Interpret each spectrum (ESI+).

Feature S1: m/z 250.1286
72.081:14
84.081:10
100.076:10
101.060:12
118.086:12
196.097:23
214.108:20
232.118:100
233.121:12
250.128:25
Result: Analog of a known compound (CC(CO)NC(C=O)C(O)C(O)C(O)CO); mass difference +12.0000, +C. Likely C10H19NO6, observed as [M+H]+. Treat the relationship as a lead only. It comes off at 0.3 min.
Peaks: 84.081 = C5H10N+; 100.076 = C5H10NO+; 118.086 = C5H12NO2+; 196.097 = C10H14NO3+; 214.108 = C10H16NO4+; 232.118 = C10H18NO5+; 250.128 = C10H20NO6+ (precursor)

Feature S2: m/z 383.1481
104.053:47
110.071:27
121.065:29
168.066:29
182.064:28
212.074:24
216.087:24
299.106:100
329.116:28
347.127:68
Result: Likely formula C14H26N2O8S ([M+H]+, ion C14H27N2O8S+). Likely class: Carboxylic acids and derivatives. (p = 0.92). It comes off at 0.4 min.
Peaks: 104.053 = C4H10NS+; 121.065 = C8H9O+; 168.066 = C8H10NO3+; 182.064 = C9H12NOS+; 216.087 = C9H14NO5+; 299.106 = C13H19N2O4S+; 329.116 = C14H21N2O5S+; 347.127 = C14H23N2O6S+
Ranked candidates for C14H26N2O8S [M+H]+: CSCCC(NCC(=O)C(O)C(O)C(O)CO)C(=O)NC(C)C(=O)O (in silico) 0.09; CSCCC(NC(=O)C(C)NCC(=O)C(O)C(O)C(O)CO)C(=O)O (in silico) 0.03; something else 0.88

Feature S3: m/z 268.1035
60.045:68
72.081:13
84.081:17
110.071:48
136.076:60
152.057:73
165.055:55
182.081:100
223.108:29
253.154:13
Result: Likely formula C10H13N5O4 ([M+H]+, ion C10H14N5O4+). Likely class: Purine nucleosides. (p = 0.94). It comes off at 0.4 min.
Peaks: 60.045 = C2H6NO+; 72.081 = C4H10N+; 84.081 = C5H10N+; 110.071 = C5H8N3+; 136.076 = C8H10NO+; 152.057 = C5H6N5O+
Ranked candidates for C10H13N5O4 [M+H]+: 2'-Deoxyguanosine, N=c1nc(O)c2ncn(C3CC(O)C(CO)O3)c2[nH]1 0.20; Nc1nc2nn(C3CC(O)C(CO)O3)cc2c(=O)[nH]1 0.06; O=c1[nH]c(NC2CC(O)C(CO)O2)nc2nc[nH]c12 0.05; something else 0.69

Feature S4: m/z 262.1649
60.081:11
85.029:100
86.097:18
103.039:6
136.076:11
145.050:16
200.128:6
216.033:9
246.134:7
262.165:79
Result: Level 3: CAR 5:0;O | C12H23NO5 | [M+H]+. The places of the oxygens and of any double bond are not determined. It comes off at 0.4 min.
Peaks: 60.081 = C3H10N+; 85.029 = C4H5O2+; 86.097 = C5H12N+; 103.039 = C4H7O3+; 136.076 = C8H10NO+; 145.050 = C6H9O4+; 200.128 = C10H18NO3+; 246.134 = C11H20NO5+; 262.165 = C12H24NO5+ (precursor)

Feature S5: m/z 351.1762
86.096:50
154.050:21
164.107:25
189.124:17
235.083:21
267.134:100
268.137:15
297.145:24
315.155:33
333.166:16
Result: Likely formula C14H26N2O8 ([M+H]+, ion C14H27N2O8+). Likely class: Carboxylic acids and derivatives. (p = 0.95). It comes off at 0.4 min.
Peaks: 86.096 = C5H12N+; 154.050 = C7H8NO3+; 164.107 = C10H14NO+; 189.124 = C8H17N2O3+; 267.134 = C13H19N2O4+; 297.145 = C14H21N2O5+; 315.155 = C14H23N2O6+; 333.166 = C14H25N2O7+
Ranked candidates for C14H26N2O8 [M+H]+: CC(C)CC(NCC(=O)C(O)C(O)C(O)CO)C(=O)NCC(=O)O (in silico) 0.10; CC(C)CC(NC(C=O)C(O)C(O)C(O)CO)C(=O)NCC(=O)O (in silico) 0.03; something else 0.87

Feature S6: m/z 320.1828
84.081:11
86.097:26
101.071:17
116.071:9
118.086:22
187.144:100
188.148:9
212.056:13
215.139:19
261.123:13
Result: Likely formula C13H25N3O6 ([M+H]+, ion C13H26N3O6+). Likely class: Polypeptides. (p = 0.94). It comes off at 0.4 min.
Peaks: 84.081 = C5H10N+; 86.097 = C5H12N+; 101.071 = C4H9N2O+; 116.071 = C5H10NO2+; 118.086 = C5H12NO2+; 187.144 = C9H19N2O2+; 215.139 = C10H19N2O3+
Ranked candidates for C13H25N3O6 [M+H]+: Thr-Leu-Ser, CC(C)CC(NC(=O)C(N)C(C)O)C(=O)NC(CO)C(=O)O 0.06; Thr-Ile-Ser, CCC(C)C(NC(=O)C(N)C(C)O)C(=O)NC(CO)C(=O)O 0.04; something else 0.90

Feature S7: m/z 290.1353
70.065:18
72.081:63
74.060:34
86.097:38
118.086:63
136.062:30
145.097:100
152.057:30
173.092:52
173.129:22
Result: Likely formula C11H19N3O6 ([M+H]+, ion C11H20N3O6+). (p = 0.95). It comes off at 0.5 min.
Peaks: 70.065 = C4H8N+; 72.081 = C4H10N+; 74.060 = C3H8NO+; 86.097 = C5H12N+; 118.086 = C5H12NO2+; 145.097 = C6H13N2O2+; 173.092 = C7H13N2O3+; 173.129 = C8H17N2O2+

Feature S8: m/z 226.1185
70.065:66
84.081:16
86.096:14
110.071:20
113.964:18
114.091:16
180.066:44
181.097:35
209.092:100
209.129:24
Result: The ion is C10H16N3O3+. Likely class: Carboxylic acids and derivatives. May be an in-source fragment. (p = 1.00). It comes off at 0.5 min.
Peaks: 70.065 = C4H8N+; 84.081 = C5H10N+; 86.096 = C5H12N+; 110.071 = C5H8N3+; 114.091 = C6H12NO+; 180.066 = C9H10NO3+; 181.097 = C9H13N2O2+; 209.092 = C10H13N2O3+

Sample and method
Organism or sample type: Homo sapiens
Instrument: Q Exactive
Study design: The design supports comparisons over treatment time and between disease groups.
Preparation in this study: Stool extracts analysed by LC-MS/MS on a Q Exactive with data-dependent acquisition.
Material: feces
Time: week 0
Clinical group: inflammatory bowel disease
Study: Untargeted Metabolomics Samples UCSD
Accession: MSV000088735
